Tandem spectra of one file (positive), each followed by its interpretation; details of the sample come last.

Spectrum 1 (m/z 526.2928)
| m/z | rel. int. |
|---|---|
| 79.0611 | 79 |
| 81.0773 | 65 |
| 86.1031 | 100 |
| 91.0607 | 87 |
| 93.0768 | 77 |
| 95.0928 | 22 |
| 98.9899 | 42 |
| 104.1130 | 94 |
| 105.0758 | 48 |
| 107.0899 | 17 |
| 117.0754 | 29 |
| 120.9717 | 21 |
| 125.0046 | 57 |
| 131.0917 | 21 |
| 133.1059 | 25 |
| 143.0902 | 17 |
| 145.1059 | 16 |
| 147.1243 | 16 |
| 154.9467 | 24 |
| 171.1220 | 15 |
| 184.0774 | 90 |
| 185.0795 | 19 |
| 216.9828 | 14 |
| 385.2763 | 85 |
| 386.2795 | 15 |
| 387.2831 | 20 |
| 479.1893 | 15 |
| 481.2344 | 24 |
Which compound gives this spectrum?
Level 4: C27H45NO7P+. RT 2.9 min.
Assigned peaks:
184.0774: C12H10NO+
385.2763: C25H37O3+
481.2344: C25H38O7P+

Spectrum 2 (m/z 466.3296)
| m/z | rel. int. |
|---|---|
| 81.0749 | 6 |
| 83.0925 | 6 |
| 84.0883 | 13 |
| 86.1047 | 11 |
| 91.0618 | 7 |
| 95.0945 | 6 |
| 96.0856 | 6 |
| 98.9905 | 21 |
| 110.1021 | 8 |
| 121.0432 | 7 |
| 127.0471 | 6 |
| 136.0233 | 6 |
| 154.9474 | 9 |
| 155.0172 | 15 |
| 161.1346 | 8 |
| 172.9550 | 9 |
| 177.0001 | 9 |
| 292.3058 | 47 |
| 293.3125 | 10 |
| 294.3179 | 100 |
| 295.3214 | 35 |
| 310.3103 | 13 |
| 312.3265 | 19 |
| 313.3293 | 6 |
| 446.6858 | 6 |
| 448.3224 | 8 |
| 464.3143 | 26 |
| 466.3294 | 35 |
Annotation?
Composition C23H49NO6P+; not identified further. Class: Glycerophospholipids. RT 3.3 min.
Assigned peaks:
294.3179: C20H40N+
310.3103: C20H40NO+
312.3265: C20H42NO+
448.3224: C23H47NO5P+
466.3294: C23H49NO6P+ precursor

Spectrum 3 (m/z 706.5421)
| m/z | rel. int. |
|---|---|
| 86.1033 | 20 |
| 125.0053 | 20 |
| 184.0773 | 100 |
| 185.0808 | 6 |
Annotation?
C38H77NO8P+; most likely C38H76NO8P as [M+H]+. No structure assigned. Class: Glycerophospholipids. RT 5.4 min.
Assigned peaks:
184.0773: C12H10NO+

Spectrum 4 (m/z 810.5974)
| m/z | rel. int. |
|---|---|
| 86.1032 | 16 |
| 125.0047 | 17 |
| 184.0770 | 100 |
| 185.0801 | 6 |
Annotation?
C46H85NO8P+; most likely C46H84NO8P as [M+H]+. No structure assigned. Class: Glycerophospholipids. RT 5.1 min.
Assigned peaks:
184.0770: C12H10NO+

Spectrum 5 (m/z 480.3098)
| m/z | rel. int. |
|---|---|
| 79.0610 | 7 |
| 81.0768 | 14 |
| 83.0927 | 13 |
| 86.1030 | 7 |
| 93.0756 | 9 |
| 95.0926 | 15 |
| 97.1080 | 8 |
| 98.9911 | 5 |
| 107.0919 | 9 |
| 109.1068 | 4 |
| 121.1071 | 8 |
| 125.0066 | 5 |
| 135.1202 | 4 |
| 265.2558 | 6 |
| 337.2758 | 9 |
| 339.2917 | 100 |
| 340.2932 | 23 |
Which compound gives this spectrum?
Lipid: LPE 18:1 (C23H46NO7P, [M+H]+). RT 3.0 min.
Assigned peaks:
337.2758: C21H37O3+
339.2917: C21H39O3+

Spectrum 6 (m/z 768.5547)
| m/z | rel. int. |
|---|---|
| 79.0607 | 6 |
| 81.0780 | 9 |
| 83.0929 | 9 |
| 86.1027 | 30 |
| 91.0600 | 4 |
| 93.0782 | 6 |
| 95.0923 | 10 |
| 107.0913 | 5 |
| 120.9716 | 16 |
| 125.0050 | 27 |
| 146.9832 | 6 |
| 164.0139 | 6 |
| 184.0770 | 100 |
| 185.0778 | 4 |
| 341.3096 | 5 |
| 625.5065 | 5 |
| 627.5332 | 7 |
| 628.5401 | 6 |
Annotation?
Composition C43H79NO8P+; not identified further. Class: Glycerophospholipids. RT 6.7 min.
Assigned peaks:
146.9832: C4H4O4P+
184.0770: C12H10NO+
627.5332: C41H71O4+
628.5401: C37H75NO4P+

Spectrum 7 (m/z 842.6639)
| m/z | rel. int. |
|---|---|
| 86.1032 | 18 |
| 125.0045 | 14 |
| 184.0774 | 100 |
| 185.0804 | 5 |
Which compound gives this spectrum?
C48H93NO8P+; most likely C48H92NO8P as [M+H]+. No structure assigned. RT 8.8 min.
Assigned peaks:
184.0774: C12H10NO+

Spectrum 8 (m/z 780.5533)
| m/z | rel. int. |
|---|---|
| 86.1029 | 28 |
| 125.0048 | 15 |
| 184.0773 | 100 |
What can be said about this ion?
Composition C42H80NNaO8P+; not identified further. Class: Glycerophospholipids. Another ion of the same compound would help confirm this. RT 5.1 min.
Assigned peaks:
184.0773: C12H10NO+

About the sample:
Organism: Mus musculus
Instrument: impact
Preparation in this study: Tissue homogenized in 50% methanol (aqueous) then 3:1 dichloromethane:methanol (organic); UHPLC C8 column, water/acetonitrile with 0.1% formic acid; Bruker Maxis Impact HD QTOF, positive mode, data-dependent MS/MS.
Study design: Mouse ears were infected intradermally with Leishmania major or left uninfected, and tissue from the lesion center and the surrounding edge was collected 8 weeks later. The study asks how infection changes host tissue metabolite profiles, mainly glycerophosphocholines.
Time: 8 weeks post-infection
Treatment: uninfected control
Extract: organic (dichloromethane:methanol 3:1)
Material: ear tissue, lesion site or matched center
Study: Leishmania major ear infection Apr 2017
Accession: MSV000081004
